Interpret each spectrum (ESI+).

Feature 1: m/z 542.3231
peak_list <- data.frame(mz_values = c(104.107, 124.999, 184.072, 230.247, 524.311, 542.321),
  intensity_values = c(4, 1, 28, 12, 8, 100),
  ion = c("C5H14NO+", "C2H6O4P+", "C5H15NO4P+", "C14H32NO+", "C28H47NO6P+ (loss of H2O)", "precursor"))
Interpretation: lysophosphatidylcholine; LPC 20:5; C28H48NO7P; [M+H]+. RT 59 s.

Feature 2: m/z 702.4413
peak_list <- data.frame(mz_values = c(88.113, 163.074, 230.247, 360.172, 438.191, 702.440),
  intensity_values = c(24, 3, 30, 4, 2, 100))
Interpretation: No confident match or formula. RT 59 s.

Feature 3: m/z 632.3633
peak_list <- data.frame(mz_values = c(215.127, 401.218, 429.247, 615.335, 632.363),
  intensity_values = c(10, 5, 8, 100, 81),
  ion = c("C11H19O4+", "C20H33O8+", "C22H37O8+", "C31H51O12+ (loss of NH3)", "precursor"))
Interpretation: Likely formula C31H50O12 ([M+NH4]+, ion C31H54NO12+). (p = 0.95). RT 62 s.

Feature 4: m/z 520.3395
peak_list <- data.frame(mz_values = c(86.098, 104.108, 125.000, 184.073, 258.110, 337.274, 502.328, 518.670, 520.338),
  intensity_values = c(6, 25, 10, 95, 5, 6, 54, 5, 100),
  ion = c(NA, "C5H14NO+", "C2H6O4P+", "C5H15NO4P+", "C8H21NO6P+", "C21H37O3+", "C26H49NO6P+ (loss of H2O)", NA, "precursor"))
Interpretation: [M+H]+ of LPC 18:2, C26H50NO7P (rule-based lipid annotation). Double-bond position and branching are not determined. RT 78 s.

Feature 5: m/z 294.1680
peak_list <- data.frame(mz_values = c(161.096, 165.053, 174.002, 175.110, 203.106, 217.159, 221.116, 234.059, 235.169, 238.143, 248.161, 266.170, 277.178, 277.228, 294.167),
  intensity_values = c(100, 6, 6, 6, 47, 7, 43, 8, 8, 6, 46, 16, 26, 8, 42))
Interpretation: Not annotated. RT 199 s.

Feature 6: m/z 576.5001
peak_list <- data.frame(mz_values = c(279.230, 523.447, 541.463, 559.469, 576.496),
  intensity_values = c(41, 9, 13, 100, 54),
  ion = c("C18H31O2+", NA, "C36H61O3+ (loss of H2O + NH3)", "C36H63O4+ (loss of NH3)", "precursor"))
Interpretation: Likely formula C36H62O4 ([M+NH4]+, ion C36H66NO4+). (p = 0.96). RT 228 s.

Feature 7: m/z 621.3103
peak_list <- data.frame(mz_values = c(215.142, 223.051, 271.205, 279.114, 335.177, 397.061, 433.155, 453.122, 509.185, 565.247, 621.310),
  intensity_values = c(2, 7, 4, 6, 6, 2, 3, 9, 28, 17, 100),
  ion = c("C15H19O+", "C11H12O3P+", "C19H27O+", "C15H20O3P+", NA, "C17H19O7P2+", "C19H31O7P2+", "C21H27O7P2+", "C25H35O7P2+", "C29H43O7P2+ (loss of C4H8)", "precursor"))
Interpretation: Likely formula C33H50O7P2 ([M+H]+, ion C33H51O7P2+). Class: Benzene and substituted derivatives. (p = 0.95). RT 279 s.
Chance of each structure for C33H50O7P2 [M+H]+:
CC(C)(C)c1ccc(OP2OCC3(CO2)COP(=O)(Oc2ccc(C(C)(C)C)cc2C(C)(C)C)OC3)c(C(C)(C)C)c1 (30%)
CC(C)(C)c1ccc(OP2(=O)OCC3(CO2)COP(=O)(c2ccc(C(C)(C)C)cc2C(C)(C)C)OC3)c(C(C)(C)C)c1 (in silico) (4%)
none of these (66%)

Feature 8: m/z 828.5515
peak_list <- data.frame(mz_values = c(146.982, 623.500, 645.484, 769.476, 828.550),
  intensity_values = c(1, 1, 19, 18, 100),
  ion = c("C2H5NaO4P+", NA, NA, "C43H71NaO8P+ (loss of C3H9N)", "precursor"))
Interpretation: Likely formula C46H80NO8P ([M+Na]+, ion C46H80NNaO8P+). Class: Glycerophospholipids. (p = 0.92). RT 362 s.

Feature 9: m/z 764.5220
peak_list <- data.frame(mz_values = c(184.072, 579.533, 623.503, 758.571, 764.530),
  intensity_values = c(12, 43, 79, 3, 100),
  ion = c("C5H15NO4P+", "C37H71O4+", "C41H67O4+", NA, "precursor"))
Interpretation: Precursor ion composition C43H75NO8P+; no structure assigned. RT 380 s.

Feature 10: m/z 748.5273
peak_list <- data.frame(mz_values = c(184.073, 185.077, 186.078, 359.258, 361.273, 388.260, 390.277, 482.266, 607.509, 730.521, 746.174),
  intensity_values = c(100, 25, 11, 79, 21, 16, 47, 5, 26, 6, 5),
  ion = c("C5H15NO4P+", NA, NA, "C23H35O3+", "C23H37O3+", "C20H39NO4P+", NA, "C25H41NO6P+", "C41H67O3+", NA, NA))
Interpretation: Composition C43H75NO7P+; not identified further. Class: Glycerophospholipids. (p = 1.00). RT 387 s.

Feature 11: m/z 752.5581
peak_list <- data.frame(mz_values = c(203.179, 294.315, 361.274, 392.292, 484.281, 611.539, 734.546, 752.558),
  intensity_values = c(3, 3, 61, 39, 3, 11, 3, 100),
  ion = c("C15H23+", "C20H40N+", "C23H37O3+", NA, "C25H43NO6P+", "C41H71O3+", "C43H77NO6P+ (loss of H2O)", "precursor"))
Interpretation: [M+H]+ of PE O-38:5, C43H78NO7P. (p = 0.99). RT 441 s.

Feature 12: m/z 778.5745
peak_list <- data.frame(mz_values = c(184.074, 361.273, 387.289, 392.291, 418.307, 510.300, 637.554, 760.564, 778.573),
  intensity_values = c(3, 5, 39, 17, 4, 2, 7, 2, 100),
  ion = c("C12H10NO+", "C23H37O3+", "C25H39O3+", "C20H43NO4P+", NA, "C27H45NO6P+", "C43H73O3+", "C45H79NO6P+ (loss of H2O)", "precursor"))
Interpretation: Composition C45H81NO7P+; not identified further. Class: Glycerophospholipids. (p = 1.00). RT 444 s.

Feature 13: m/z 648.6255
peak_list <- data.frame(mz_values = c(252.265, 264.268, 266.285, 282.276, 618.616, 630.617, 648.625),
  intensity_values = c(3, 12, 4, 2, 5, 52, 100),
  ion = c(NA, "C18H34N+", "C18H36N+", NA, "C41H80NO2+ (loss of CH2O)", "C42H80NO2+ (loss of H2O)", "precursor"))
Interpretation: Likely formula C42H81NO3 ([M+H]+, ion C42H82NO3+). Class: Sphingolipids. (p = 0.96). RT 497 s.

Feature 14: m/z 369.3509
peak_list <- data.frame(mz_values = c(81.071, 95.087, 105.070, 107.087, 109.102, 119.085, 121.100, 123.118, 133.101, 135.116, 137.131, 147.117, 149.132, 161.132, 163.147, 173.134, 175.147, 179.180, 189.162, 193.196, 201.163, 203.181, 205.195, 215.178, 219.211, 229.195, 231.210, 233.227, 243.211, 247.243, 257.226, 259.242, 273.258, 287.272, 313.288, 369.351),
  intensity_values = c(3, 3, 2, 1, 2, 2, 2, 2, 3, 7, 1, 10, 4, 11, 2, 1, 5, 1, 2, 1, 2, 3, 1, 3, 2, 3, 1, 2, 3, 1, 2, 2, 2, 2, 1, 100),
  ion = c(NA, NA, "C8H9+", NA, NA, "C9H11+", NA, "C9H15+", "C10H13+", "C10H15+", "C10H17+", "C11H15+", "C11H17+", "C12H17+", "C12H19+", NA, "C13H19+", "C13H23+", NA, "C14H25+", "C15H21+", NA, "C15H25+", "C16H23+", "C16H27+", "C17H25+", "C17H27+", "C17H29+", "C18H27+", NA, "C19H29+", "C19H31+", "C20H33+ (loss of C7H12)", "C21H35+ (loss of C6H10)", "C23H37+ (loss of C4H8)", "precursor"))
Interpretation: Composition C27H45+; not identified further. Class: Steroids and steroid derivatives. May be an in-source fragment. (p = 1.00). RT 561 s.

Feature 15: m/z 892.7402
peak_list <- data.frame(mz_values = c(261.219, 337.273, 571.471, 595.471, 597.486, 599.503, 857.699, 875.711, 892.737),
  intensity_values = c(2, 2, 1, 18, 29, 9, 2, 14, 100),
  ion = c("C18H29O+", "C21H37O3+", "C37H63O4+", "C39H63O4+", "C39H65O4+", "C39H67O4+", "C57H93O5+ (loss of H2O + NH3)", "C57H95O6+ (loss of NH3)", "precursor"))
Interpretation: Lipid: TG 54:8 (C57H94O6, [M+NH4]+). RT 581 s.

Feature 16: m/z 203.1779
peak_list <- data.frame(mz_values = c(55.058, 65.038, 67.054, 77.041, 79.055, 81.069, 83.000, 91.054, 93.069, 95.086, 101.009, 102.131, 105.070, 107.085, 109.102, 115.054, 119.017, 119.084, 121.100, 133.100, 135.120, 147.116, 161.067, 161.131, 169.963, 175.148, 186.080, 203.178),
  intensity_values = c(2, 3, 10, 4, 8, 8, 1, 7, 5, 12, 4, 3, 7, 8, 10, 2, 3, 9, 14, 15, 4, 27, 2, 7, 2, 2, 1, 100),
  ion = c(NA, "C5H5+", "C5H7+", NA, "C6H7+", "C6H9+", NA, "C7H7+", "C7H9+", "C7H11+", NA, NA, "C8H9+ (loss of C7H14)", "C8H11+ (loss of C7H12)", NA, NA, NA, NA, NA, "C10H13+ (loss of C5H10)", NA, "C11H15+ (loss of C4H8)", NA, "C12H17+ (loss of C3H6)", NA, "C13H19+ (loss of C2H4)", NA, "precursor"))
Interpretation: Composition C15H23+; not identified further. (p = 1.00). RT 633 s.

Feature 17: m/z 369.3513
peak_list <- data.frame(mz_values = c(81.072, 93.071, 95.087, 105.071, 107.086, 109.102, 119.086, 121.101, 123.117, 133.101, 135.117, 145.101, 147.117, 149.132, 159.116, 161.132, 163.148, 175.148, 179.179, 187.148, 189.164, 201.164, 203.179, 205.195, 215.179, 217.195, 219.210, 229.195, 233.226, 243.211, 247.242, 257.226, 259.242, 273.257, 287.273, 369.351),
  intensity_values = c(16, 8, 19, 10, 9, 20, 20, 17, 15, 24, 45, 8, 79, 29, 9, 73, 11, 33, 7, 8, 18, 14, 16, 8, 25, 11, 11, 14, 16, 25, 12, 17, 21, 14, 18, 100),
  ion = c(NA, NA, NA, "C8H9+", "C8H11+", "C8H13+", "C9H11+", "C9H13+", "C9H15+", "C10H13+", "C10H15+", "C11H13+", "C11H15+", "C11H17+", "C12H15+", "C12H17+", "C12H19+", "C13H19+", "C13H23+", "C14H19+", "C14H21+", "C15H21+", "C15H23+", "C15H25+", "C16H23+", "C16H25+", "C16H27+", "C17H25+", "C17H29+", "C18H27+", "C18H31+", "C19H29+", "C19H31+", "C20H33+ (loss of C7H12)", "C21H35+ (loss of C6H10)", "precursor"))
Interpretation: Composition C27H45+; not identified further. Class: Steroids and steroid derivatives. (p = 1.00). RT 635 s.

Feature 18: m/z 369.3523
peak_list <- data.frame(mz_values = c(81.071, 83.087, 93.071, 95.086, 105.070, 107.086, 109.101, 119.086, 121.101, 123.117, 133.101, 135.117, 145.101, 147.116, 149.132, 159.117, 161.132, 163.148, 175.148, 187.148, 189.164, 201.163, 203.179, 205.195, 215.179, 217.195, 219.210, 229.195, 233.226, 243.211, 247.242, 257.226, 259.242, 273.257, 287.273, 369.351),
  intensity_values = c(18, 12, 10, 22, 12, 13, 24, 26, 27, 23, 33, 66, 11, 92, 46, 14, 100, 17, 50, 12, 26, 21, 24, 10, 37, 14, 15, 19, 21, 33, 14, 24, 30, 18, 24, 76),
  ion = c(NA, NA, NA, "C7H11+", "C8H9+", "C8H11+", "C8H13+", "C9H11+", "C9H13+", "C9H15+", "C10H13+", "C10H15+", "C11H13+", "C11H15+", "C11H17+", "C12H15+", "C12H17+", "C12H19+", "C13H19+", "C14H19+", "C14H21+", "C15H21+", "C15H23+", "C15H25+", "C16H23+", "C16H25+", "C16H27+", "C17H25+", "C17H29+", "C18H27+", "C18H31+", "C19H29+", "C19H31+", "C20H33+ (loss of C7H12)", "C21H35+ (loss of C6H10)", "precursor"))
Interpretation: Composition C27H45+; not identified further. Class: Steroids and steroid derivatives. (p = 1.00). RT 653 s.

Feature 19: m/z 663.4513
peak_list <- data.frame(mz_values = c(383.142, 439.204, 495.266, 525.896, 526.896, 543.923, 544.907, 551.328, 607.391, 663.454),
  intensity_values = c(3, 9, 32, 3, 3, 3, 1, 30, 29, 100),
  ion = c(NA, "C26H32O4P+", "C30H40O4P+", NA, NA, NA, NA, "C34H48O4P+", "C38H56O4P+ (loss of C4H8)", "precursor"))
Interpretation: Neutral formula C42H63O4P ([M+H]+); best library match Tris(2,4-di-tert-butylphenyl)phosphate, SMILES CC(C)(C)c1ccc(OP(=O)(Oc2ccc(C(C)(C)C)cc2C(C)(C)C)Oc2ccc(C(C)(C)C)cc2C(C)(C)C)c(C(C)(C)C)c1. (Organic acids and derivatives / Organic phosphoric acids and derivatives). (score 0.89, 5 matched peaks). RT 749 s.

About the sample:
Source: Homo sapiens
Preparation in this study: Serum lipid extraction.
Clinical group: benign multiple sclerosis
Method: LC-QTOF positive mode
Material: serum
Project: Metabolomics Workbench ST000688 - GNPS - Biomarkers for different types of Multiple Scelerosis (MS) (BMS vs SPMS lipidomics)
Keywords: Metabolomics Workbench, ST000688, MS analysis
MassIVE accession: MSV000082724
